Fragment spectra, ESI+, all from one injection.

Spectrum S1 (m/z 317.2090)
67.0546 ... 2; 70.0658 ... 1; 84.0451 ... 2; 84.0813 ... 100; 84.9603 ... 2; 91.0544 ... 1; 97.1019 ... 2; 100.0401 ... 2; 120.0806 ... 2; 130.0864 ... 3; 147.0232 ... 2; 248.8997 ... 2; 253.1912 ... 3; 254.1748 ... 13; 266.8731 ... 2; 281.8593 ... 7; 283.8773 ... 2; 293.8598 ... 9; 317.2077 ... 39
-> Likely formula C15H28N2O5 ([M+H]+, ion C15H29N2O5+). Class: Carboxylic acids and derivatives. (p = 0.97). Retention time: 2.8 min.
Annotated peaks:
- 317.2077 precursor
- 254.1748 C14H24NO3+ loss of CH5NO2
- 84.0813 C5H10N+
Possible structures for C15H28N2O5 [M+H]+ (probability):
- 34% 9-[[(5S)-5-amino-5-carboxypentyl]amino]-9-oxononanoic acid, NC(CCCCNC(=O)CCCCCCCC(=O)O)C(=O)O
- 13% 9-[[(1S)-5-amino-1-carboxypentyl]amino]-9-oxononanoic acid, NCCCCC(NC(=O)CCCCCCCC(=O)O)C(=O)O (in silico)
- 53% not listed

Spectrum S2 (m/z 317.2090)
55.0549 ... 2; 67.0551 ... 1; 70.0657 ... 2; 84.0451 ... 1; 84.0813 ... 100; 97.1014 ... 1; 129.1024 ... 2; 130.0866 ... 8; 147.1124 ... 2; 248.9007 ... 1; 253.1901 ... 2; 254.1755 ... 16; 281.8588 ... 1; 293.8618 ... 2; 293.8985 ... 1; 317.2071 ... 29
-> Likely formula C15H28N2O5 ([M+H]+, ion C15H29N2O5+). Class: Carboxylic acids and derivatives. (p = 1.00). Retention time: 2.9 min.
Annotated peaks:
- 317.2071 precursor
- 254.1755 C14H24NO3+ loss of CH5NO2
- 130.0866 C6H12NO2+
- 84.0813 C5H10N+
Possible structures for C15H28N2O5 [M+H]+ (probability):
- 34% 9-[[(5S)-5-amino-5-carboxypentyl]amino]-9-oxononanoic acid, NC(CCCCNC(=O)CCCCCCCC(=O)O)C(=O)O
- 13% 9-[[(1S)-5-amino-1-carboxypentyl]amino]-9-oxononanoic acid, NCCCCC(NC(=O)CCCCCCCC(=O)O)C(=O)O (in silico)
- 53% not listed

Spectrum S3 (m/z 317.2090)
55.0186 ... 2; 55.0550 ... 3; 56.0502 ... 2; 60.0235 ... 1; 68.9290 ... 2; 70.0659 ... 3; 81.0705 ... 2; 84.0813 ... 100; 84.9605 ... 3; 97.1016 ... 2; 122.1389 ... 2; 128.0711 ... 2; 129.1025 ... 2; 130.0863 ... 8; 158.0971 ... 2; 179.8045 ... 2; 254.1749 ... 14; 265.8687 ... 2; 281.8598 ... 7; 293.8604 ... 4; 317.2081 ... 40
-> Likely formula C15H28N2O5 ([M+H]+, ion C15H29N2O5+). Class: Carboxylic acids and derivatives. (p = 0.97). Retention time: 2.9 min.
Annotated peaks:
- 317.2081 precursor
- 254.1749 C14H24NO3+ loss of CH5NO2
- 130.0863 C6H12NO2+
- 84.0813 C5H10N+
Possible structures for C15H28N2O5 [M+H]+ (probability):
- 34% 9-[[(5S)-5-amino-5-carboxypentyl]amino]-9-oxononanoic acid, NC(CCCCNC(=O)CCCCCCCC(=O)O)C(=O)O
- 13% 9-[[(1S)-5-amino-1-carboxypentyl]amino]-9-oxononanoic acid, NCCCCC(NC(=O)CCCCCCCC(=O)O)C(=O)O (in silico)
- 53% not listed

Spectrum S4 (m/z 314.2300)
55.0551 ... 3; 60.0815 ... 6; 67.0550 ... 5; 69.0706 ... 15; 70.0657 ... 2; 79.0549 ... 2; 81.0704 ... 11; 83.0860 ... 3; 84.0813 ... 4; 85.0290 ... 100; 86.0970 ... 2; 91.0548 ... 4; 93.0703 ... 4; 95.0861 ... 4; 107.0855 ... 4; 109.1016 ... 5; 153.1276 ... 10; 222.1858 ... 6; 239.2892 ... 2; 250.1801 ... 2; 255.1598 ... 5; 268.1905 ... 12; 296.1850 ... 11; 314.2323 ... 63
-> Composition C17H32NO4+; not identified further. Class: Fatty Acyls. (p = 1.00). Retention time: 4.5 min.
Annotated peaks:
- 314.2323 precursor
- 268.1905 C15H26NO3+ loss of C2H6O
- 255.1598 C14H23O4+ loss of C3H9N
- 222.1858 C14H24NO+ loss of C3H8O3
- 153.1276 C10H17O+
- 109.1016 C8H13+
- 93.0703 C7H9+
- 91.0548 C7H7+
- 85.0290 C4H5O2+
- 81.0704 C6H9+
- 69.0706 C5H9+
- 67.0550 C5H7+
- 60.0815 C3H10N+

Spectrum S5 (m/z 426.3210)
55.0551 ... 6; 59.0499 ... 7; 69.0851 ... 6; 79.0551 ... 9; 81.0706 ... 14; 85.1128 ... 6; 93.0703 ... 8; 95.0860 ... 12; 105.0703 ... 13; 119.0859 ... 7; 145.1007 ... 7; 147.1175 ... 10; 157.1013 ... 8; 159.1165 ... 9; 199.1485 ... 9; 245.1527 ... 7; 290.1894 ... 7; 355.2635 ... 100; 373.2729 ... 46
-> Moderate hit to cholic acid, CC(CCC(=O)O)C1CCC2C3C(O)CC4CC(O)CCC4(C)C3CC(O)C12C; C24H40O5 as [M+NH4]+. The formula is firmer than the structure. Compound class: Steroids and steroid derivatives. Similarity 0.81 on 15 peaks. Retention time: 5.1 min.
Annotated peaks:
- 373.2729 C24H37O3+ loss of 2 H2O + NH3
- 355.2635 C24H35O2+ loss of H9NO3
- 199.1485 C15H19+
- 159.1165 C12H15+
- 157.1013 C12H13+
- 147.1175 C11H15+
- 145.1007 C11H13+
- 119.0859 C9H11+
- 105.0703 C8H9+
- 95.0860 C7H11+
- 93.0703 C7H9+
- 81.0706 C6H9+
- 79.0551 C6H7+
- 55.0551 C4H7+

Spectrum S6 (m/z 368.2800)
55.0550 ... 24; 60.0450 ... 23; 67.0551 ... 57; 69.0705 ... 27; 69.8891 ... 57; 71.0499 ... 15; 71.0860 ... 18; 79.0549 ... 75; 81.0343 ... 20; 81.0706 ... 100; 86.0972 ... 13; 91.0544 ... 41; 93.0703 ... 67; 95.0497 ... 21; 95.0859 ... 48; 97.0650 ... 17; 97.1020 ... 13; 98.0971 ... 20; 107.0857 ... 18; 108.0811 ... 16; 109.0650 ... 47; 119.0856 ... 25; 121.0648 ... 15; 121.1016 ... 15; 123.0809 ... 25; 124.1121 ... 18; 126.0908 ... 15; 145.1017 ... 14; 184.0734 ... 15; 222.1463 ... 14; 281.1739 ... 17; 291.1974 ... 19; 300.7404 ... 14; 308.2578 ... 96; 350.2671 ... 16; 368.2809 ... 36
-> Composition C21H38NO4+; not identified further. (p = 0.98). Retention time: 5.4 min.
Annotated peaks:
- 368.2809 precursor
- 350.2671 C21H36NO3+ loss of H2O
- 308.2578 C19H34NO2+ loss of C2H4O2
- 291.1974 C18H27O3+ loss of C3H11NO
- 281.1739 C16H25O4+ loss of C5H13N
- 145.1017 C11H13+
- 126.0908 C7H12NO+
- 124.1121 C8H14N+
- 123.0809 C8H11O+
- 121.1016 C9H13+
- 121.0648 C8H9O+
- 119.0856 C9H11+
- 109.0650 C7H9O+
- 108.0811 C7H10N+
- 107.0857 C8H11+
- 98.0971 C6H12N+
- 97.1020 C7H13+
- 97.0650 C6H9O+
- 95.0859 C7H11+
- 95.0497 C6H7O+
- 93.0703 C7H9+
- 91.0544 C7H7+
- 86.0972 C5H12N+
- 81.0706 C6H9+
- 81.0343 C5H5O+
- 79.0549 C6H7+
- 71.0860 C5H11+
- 71.0499 C4H7O+
- 69.0705 C5H9+
- 67.0551 C5H7+
- 60.0450 C2H6NO+
- 55.0550 C4H7+

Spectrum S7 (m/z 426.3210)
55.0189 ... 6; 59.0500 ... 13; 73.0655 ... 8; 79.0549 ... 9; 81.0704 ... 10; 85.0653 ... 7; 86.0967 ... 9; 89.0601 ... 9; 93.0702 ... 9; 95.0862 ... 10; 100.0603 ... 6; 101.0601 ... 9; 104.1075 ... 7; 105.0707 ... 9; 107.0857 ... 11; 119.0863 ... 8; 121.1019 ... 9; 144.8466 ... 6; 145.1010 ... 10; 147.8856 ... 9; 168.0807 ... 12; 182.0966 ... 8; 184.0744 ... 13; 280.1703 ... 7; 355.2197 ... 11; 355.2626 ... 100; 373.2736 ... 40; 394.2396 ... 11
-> [M+NH4]+ of C24H40O5: cholic acid, CC(CCC(=O)O)C1CCC2C3C(O)CC4CC(O)CCC4(C)C3CC(O)C12C, or an isomer much like it. Class: Steroids and steroid derivatives. (p = 0.93). Retention time: 5.5 min.
Annotated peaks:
- 373.2736 C24H37O3+ loss of 2 H2O + NH3
- 355.2626 C24H35O2+ loss of H9NO3
- 184.0744 C12H10NO+
- 182.0966 C13H12N+
- 168.0807 C12H10N+
- 145.1010 C11H13+
- 121.1019 C9H13+
- 119.0863 C9H11+
- 107.0857 C8H11+
- 105.0707 C8H9+
- 101.0601 C5H9O2+
- 95.0862 C7H11+
- 93.0702 C7H9+
- 85.0653 C5H9O+
- 81.0704 C6H9+
- 79.0549 C6H7+
- 73.0655 C4H9O+
- 59.0500 C3H7O+
- 55.0189 C3H3O+
Possible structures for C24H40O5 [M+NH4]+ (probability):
- 44% cholic acid, CC(CCC(=O)O)C1CCC2C3C(O)CC4CC(O)CCC4(C)C3CC(O)C12C
- 7% 1,3,12-Trihydroxycholan-24-oic acid, CC(CCC(=O)O)C1CCC2C3CCC4CC(O)CC(O)C4(C)C3CC(O)C12C
- 6% CC(CCC(=O)O)C1CC(O)C2C3CCC4CC(O)CCC4(C)C3C(O)CC12C
- 5% avicholic acid, CC(CCC(=O)O)C1C(O)CC2C3C(O)CC4CC(O)CCC4(C)C3CCC21C
- 4% CC(CCC(=O)O)C1CCC2C3C(O)CC4CC(O)CCC4(C)C3C(O)CC12C
- 34% not listed

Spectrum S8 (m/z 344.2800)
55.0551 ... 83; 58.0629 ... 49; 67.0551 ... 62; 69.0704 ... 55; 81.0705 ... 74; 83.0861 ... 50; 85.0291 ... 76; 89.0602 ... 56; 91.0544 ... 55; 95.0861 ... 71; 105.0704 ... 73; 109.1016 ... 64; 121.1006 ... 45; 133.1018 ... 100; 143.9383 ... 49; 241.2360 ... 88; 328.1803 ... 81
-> Composition C19H38NO4+; not identified further. Class: Fatty Acyls. (p = 1.00). Retention time: 5.6 min.
Annotated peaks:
- 133.1018 C10H13+
- 121.1006 C9H13+
- 109.1016 C8H13+
- 105.0704 C8H9+
- 95.0861 C7H11+
- 91.0544 C7H7+
- 85.0291 C4H5O2+
- 83.0861 C6H11+
- 81.0705 C6H9+
- 69.0704 C5H9+
- 67.0551 C5H7+
- 55.0551 C4H7+

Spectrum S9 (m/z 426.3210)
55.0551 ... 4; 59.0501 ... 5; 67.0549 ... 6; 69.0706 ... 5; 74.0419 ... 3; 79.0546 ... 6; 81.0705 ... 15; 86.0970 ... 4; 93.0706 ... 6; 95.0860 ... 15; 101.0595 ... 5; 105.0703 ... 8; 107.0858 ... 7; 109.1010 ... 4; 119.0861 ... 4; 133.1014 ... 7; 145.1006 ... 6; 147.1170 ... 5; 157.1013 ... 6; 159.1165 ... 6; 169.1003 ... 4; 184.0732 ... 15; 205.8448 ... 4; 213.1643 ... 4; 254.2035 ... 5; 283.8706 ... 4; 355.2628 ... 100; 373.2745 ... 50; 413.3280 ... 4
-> Formula C24H40O5, ion [M+NH4]+. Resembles cholic acid (C1C(O)C2C(CC(O)C3(C)C(C(C)CCC(=O)O)CCC23)C2(C)CCC(O)CC12) but not peak for peak; possibly an isomer. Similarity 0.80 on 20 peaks. Retention time: 5.6 min.
Annotated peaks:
- 373.2745 C24H37O3+ loss of 2 H2O + NH3
- 355.2628 C24H35O2+ loss of H9NO3
- 213.1643 C16H21+
- 169.1003 C13H13+
- 159.1165 C12H15+
- 157.1013 C12H13+
- 147.1170 C11H15+
- 145.1006 C11H13+
- 133.1014 C10H13+
- 119.0861 C9H11+
- 109.1010 C8H13+
- 107.0858 C8H11+
- 105.0703 C8H9+
- 101.0595 C5H9O2+
- 95.0860 C7H11+
- 93.0706 C7H9+
- 81.0705 C6H9+
- 79.0546 C6H7+
- 67.0549 C5H7+
- 55.0551 C4H7+

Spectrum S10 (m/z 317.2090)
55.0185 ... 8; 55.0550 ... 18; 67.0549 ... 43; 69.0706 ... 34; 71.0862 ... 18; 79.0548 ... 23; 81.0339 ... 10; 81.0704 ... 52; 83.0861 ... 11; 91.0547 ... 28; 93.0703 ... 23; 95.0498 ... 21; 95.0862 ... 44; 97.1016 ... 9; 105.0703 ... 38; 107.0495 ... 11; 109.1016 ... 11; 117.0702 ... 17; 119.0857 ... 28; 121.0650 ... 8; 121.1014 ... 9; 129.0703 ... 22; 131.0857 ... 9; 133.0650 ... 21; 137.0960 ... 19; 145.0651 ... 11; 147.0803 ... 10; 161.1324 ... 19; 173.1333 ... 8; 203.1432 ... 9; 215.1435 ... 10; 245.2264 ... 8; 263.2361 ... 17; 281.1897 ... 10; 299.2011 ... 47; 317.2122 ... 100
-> Tentative composition C20H29O3+. (p = 0.87). Retention time: 5.7 min.
Annotated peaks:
- 317.2122 precursor
- 299.2011 C20H27O2+ loss of H2O
- 281.1897 C20H25O+ loss of 2 H2O
- 245.2264 C18H29+ loss of C2O3
- 215.1435 C15H19O+
- 203.1432 C14H19O+
- 173.1333 C13H17+
- 161.1324 C12H17+
- 147.0803 C10H11O+
- 145.0651 C10H9O+
- 137.0960 C9H13O+
- 133.0650 C9H9O+
- 131.0857 C10H11+
- 129.0703 C10H9+
- 121.1014 C9H13+
- 121.0650 C8H9O+
- 119.0857 C9H11+
- 117.0702 C9H9+
- 109.1016 C8H13+
- 107.0495 C7H7O+
- 105.0703 C8H9+
- 97.1016 C7H13+
- 95.0862 C7H11+
- 95.0498 C6H7O+
- 93.0703 C7H9+
- 91.0547 C7H7+
- 83.0861 C6H11+
- 81.0704 C6H9+
- 81.0339 C5H5O+
- 79.0548 C6H7+
- 71.0862 C5H11+
- 69.0706 C5H9+
- 67.0549 C5H7+
- 55.0550 C4H7+
- 55.0185 C3H3O+

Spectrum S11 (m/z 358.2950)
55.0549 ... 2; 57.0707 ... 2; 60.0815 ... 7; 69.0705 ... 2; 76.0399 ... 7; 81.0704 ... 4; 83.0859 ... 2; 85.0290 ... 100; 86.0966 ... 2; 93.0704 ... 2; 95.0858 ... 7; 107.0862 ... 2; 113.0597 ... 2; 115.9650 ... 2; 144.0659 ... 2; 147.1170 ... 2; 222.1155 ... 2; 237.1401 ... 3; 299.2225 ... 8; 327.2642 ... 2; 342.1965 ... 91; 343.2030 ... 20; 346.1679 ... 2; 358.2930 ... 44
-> Level 3: CAR 13:0 | C20H39NO4 | [M+H]+. Retention time: 5.7 min.
Annotated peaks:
- 358.2930 precursor
- 299.2225 C17H31O4+ loss of C3H9N
- 95.0858 C7H11+
- 85.0290 C4H5O2+
- 81.0704 C6H9+
- 76.0399 C2H6NO2+
- 60.0815 C3H10N+

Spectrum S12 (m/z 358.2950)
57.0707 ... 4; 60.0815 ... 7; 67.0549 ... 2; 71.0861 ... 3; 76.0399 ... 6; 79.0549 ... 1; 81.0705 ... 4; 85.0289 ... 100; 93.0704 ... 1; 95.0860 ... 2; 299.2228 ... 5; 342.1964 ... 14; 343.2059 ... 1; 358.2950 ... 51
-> Level 3: CAR 13:0 | C20H39NO4 | [M+H]+. Retention time: 5.8 min.
Annotated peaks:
- 358.2950 precursor
- 299.2228 C17H31O4+ loss of C3H9N
- 85.0289 C4H5O2+
- 76.0399 C2H6NO2+
- 60.0815 C3H10N+

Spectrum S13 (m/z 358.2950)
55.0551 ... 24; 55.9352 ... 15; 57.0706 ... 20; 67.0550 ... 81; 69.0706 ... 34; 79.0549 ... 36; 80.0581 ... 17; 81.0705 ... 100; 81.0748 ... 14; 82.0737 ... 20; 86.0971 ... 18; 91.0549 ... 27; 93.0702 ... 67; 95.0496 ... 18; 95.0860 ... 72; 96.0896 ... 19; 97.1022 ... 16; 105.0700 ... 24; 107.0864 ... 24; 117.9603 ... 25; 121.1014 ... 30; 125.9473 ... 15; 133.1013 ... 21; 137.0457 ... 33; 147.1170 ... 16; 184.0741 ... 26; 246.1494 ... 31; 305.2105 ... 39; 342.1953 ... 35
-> Composition C20H40NO4+; not identified further. (p = 0.97). Retention time: 6.0 min.
Annotated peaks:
- 147.1170 C11H15+
- 133.1013 C10H13+
- 121.1014 C9H13+
- 107.0864 C8H11+
- 105.0700 C8H9+
- 97.1022 C7H13+
- 95.0860 C7H11+
- 95.0496 C6H7O+
- 93.0702 C7H9+
- 91.0549 C7H7+
- 86.0971 C5H12N+
- 81.0705 C6H9+
- 79.0549 C6H7+
- 69.0706 C5H9+
- 67.0550 C5H7+
- 57.0706 C4H9+
- 55.0551 C4H7+

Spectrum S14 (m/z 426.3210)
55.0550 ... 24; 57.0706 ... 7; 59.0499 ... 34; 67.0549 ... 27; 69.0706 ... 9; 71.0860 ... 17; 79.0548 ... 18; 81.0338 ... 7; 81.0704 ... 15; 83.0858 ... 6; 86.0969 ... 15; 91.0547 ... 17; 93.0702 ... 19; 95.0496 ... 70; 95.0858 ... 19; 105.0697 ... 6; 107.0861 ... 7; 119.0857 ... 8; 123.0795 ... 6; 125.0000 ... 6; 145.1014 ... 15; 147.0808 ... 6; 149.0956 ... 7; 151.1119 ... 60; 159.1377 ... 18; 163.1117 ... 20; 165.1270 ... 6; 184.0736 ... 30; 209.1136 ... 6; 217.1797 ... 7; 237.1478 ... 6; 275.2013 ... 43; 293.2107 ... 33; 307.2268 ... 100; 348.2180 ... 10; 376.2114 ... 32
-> Likely formula C24H40O5 ([M+NH4]+, ion C24H44NO5+). (p = 0.93). Retention time: 6.1 min.
Annotated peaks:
- 307.2268 C19H31O3+
- 293.2107 C18H29O3+
- 237.1478 C14H21O3+
- 217.1797 C12H25O3+
- 165.1270 C11H17O+
- 163.1117 C11H15O+
- 159.1377 C9H19O2+
- 151.1119 C10H15O+
- 149.0956 C10H13O+
- 147.0808 C10H11O+
- 145.1014 C11H13+
- 123.0795 C8H11O+
- 119.0857 C9H11+
- 107.0861 C8H11+
- 105.0697 C8H9+
- 95.0858 C7H11+
- 95.0496 C6H7O+
- 93.0702 C7H9+
- 91.0547 C7H7+
- 83.0858 C6H11+
- 81.0704 C6H9+
- 81.0338 C5H5O+
- 79.0548 C6H7+
- 71.0860 C5H11+
- 69.0706 C5H9+
- 67.0549 C5H7+
- 59.0499 C3H7O+
- 57.0706 C4H9+
- 55.0550 C4H7+

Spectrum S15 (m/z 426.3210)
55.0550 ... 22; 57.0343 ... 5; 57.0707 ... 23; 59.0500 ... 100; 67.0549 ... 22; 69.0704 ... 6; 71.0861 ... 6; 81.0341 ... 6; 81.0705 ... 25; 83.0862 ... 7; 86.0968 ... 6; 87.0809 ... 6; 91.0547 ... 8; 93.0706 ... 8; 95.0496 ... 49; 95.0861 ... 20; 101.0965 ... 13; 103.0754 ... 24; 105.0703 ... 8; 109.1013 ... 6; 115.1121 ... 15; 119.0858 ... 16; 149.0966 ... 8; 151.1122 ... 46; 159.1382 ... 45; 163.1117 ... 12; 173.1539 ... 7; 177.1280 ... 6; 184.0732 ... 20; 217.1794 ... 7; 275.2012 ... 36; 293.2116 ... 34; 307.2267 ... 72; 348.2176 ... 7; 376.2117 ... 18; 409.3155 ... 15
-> Likely formula C24H40O5 ([M+NH4]+, ion C24H44NO5+). Class: Fatty Acyls. (p = 0.92). Retention time: 6.1 min.
Annotated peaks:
- 307.2267 C19H31O3+
- 293.2116 C18H29O3+
- 217.1794 C12H25O3+
- 177.1280 C12H17O+
- 173.1539 C10H21O2+
- 163.1117 C11H15O+
- 159.1382 C9H19O2+
- 151.1122 C10H15O+
- 149.0966 C10H13O+
- 119.0858 C9H11+
- 115.1121 C7H15O+
- 109.1013 C8H13+
- 105.0703 C8H9+
- 103.0754 C5H11O2+
- 101.0965 C6H13O+
- 95.0861 C7H11+
- 95.0496 C6H7O+
- 93.0706 C7H9+
- 91.0547 C7H7+
- 87.0809 C5H11O+
- 83.0862 C6H11+
- 81.0705 C6H9+
- 81.0341 C5H5O+
- 71.0861 C5H11+
- 69.0704 C5H9+
- 67.0549 C5H7+
- 59.0500 C3H7O+
- 57.0707 C4H9+
- 57.0343 C3H5O+
- 55.0550 C4H7+

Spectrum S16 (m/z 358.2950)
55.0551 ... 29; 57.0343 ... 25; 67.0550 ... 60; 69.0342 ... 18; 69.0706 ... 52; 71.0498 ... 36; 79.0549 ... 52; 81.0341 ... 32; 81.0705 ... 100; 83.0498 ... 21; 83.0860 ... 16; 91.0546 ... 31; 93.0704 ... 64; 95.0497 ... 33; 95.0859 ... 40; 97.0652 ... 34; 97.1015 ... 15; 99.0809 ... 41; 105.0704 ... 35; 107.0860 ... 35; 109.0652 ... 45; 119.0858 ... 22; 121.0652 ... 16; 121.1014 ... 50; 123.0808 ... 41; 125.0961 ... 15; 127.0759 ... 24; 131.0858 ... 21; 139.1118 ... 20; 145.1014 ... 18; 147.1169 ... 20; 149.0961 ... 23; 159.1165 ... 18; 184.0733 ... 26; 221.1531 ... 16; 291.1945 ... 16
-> Composition C20H40NO4+; not identified further. (p = 0.99). Retention time: 6.2 min.
Annotated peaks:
- 159.1165 C12H15+
- 149.0961 C10H13O+
- 147.1169 C11H15+
- 145.1014 C11H13+
- 139.1118 C9H15O+
- 131.0858 C10H11+
- 127.0759 C7H11O2+
- 125.0961 C8H13O+
- 123.0808 C8H11O+
- 121.1014 C9H13+
- 121.0652 C8H9O+
- 119.0858 C9H11+
- 109.0652 C7H9O+
- 107.0860 C8H11+
- 105.0704 C8H9+
- 99.0809 C6H11O+
- 97.1015 C7H13+
- 97.0652 C6H9O+
- 95.0859 C7H11+
- 95.0497 C6H7O+
- 93.0704 C7H9+
- 91.0546 C7H7+
- 83.0860 C6H11+
- 83.0498 C5H7O+
- 81.0705 C6H9+
- 81.0341 C5H5O+
- 79.0549 C6H7+
- 71.0498 C4H7O+
- 69.0706 C5H9+
- 69.0342 C4H5O+
- 67.0550 C5H7+
- 57.0343 C3H5O+
- 55.0551 C4H7+

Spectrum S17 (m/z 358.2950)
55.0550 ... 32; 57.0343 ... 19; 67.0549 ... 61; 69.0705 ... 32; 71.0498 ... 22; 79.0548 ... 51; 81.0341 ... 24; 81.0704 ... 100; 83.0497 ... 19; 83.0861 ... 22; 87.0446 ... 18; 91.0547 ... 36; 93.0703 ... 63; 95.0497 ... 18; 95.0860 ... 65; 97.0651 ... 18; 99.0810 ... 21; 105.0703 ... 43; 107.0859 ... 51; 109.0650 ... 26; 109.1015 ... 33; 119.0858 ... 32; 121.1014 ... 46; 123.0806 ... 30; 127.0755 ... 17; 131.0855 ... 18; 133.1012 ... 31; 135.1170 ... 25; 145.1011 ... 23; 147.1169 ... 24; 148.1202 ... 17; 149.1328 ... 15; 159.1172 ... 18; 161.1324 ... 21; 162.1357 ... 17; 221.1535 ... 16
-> Level 3: related to the [M+NH4]+ ion of 14-hydroxy-14-(hydroxymethyl)-5,9-dimethyltetracyclo[11.2.1.0,.0,]hexadecane-5-carboxylic acid, CC1(C(=O)O)CCCC2(C)C3CCC4CC3(CCC12)CC4(O)CO, with +H4 (+4.0313 Da). Ion C20H40NO4+, neutral C20H36O4. Suggests four more hydrogens. Treat the relationship as a lead only. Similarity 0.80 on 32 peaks. Retention time: 6.3 min.
Annotated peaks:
- 161.1324 C12H17+
- 159.1172 C12H15+
- 149.1328 C11H17+
- 147.1169 C11H15+
- 145.1011 C11H13+
- 135.1170 C10H15+
- 133.1012 C10H13+
- 131.0855 C10H11+
- 123.0806 C8H11O+
- 121.1014 C9H13+
- 119.0858 C9H11+
- 109.1015 C8H13+
- 109.0650 C7H9O+
- 107.0859 C8H11+
- 105.0703 C8H9+
- 99.0810 C6H11O+
- 97.0651 C6H9O+
- 95.0860 C7H11+
- 95.0497 C6H7O+
- 93.0703 C7H9+
- 91.0547 C7H7+
- 83.0861 C6H11+
- 83.0497 C5H7O+
- 81.0704 C6H9+
- 79.0548 C6H7+
- 71.0498 C4H7O+
- 69.0705 C5H9+
- 67.0549 C5H7+
- 57.0343 C3H5O+
- 55.0550 C4H7+

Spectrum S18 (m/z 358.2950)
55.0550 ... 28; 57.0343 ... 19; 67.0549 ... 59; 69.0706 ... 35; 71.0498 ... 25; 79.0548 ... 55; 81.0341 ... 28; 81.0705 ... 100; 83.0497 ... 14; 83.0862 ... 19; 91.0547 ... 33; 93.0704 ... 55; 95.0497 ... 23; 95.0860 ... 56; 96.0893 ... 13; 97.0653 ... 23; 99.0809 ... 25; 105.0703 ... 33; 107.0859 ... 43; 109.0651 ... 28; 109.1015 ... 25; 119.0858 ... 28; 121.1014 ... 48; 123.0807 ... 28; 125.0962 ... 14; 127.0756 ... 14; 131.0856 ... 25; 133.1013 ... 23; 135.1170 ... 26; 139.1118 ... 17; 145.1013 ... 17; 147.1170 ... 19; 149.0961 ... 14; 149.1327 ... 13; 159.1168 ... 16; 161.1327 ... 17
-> Level 3: related to the [M+NH4]+ ion of 14-hydroxy-14-(hydroxymethyl)-5,9-dimethyltetracyclo[11.2.1.0,.0,]hexadecane-5-carboxylic acid, CC1(C(=O)O)CCCC2(C)C3CCC4CC3(CCC12)CC4(O)CO, with +H4 (+4.0313 Da). That gives C20H36O4 ([M+NH4]+). The formula is firmer than the structure. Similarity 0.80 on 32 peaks. Retention time: 6.3 min.
Annotated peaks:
- 161.1327 C12H17+
- 159.1168 C12H15+
- 149.1327 C11H17+
- 147.1170 C11H15+
- 145.1013 C11H13+
- 139.1118 C9H15O+
- 135.1170 C10H15+
- 133.1013 C10H13+
- 131.0856 C10H11+
- 125.0962 C8H13O+
- 123.0807 C8H11O+
- 121.1014 C9H13+
- 119.0858 C9H11+
- 109.1015 C8H13+
- 109.0651 C7H9O+
- 107.0859 C8H11+
- 105.0703 C8H9+
- 99.0809 C6H11O+
- 97.0653 C6H9O+
- 95.0860 C7H11+
- 95.0497 C6H7O+
- 93.0704 C7H9+
- 91.0547 C7H7+
- 83.0862 C6H11+
- 83.0497 C5H7O+
- 81.0705 C6H9+
- 79.0548 C6H7+
- 71.0498 C4H7O+
- 69.0706 C5H9+
- 67.0549 C5H7+
- 57.0343 C3H5O+
- 55.0550 C4H7+

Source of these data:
Source: Papio
Mass spectrometer: Q Exactive
Preparation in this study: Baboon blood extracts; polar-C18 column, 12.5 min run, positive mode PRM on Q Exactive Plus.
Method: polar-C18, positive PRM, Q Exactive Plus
Material: blood
Study: Massive UTEP BB Pos PRM 04192019
Repository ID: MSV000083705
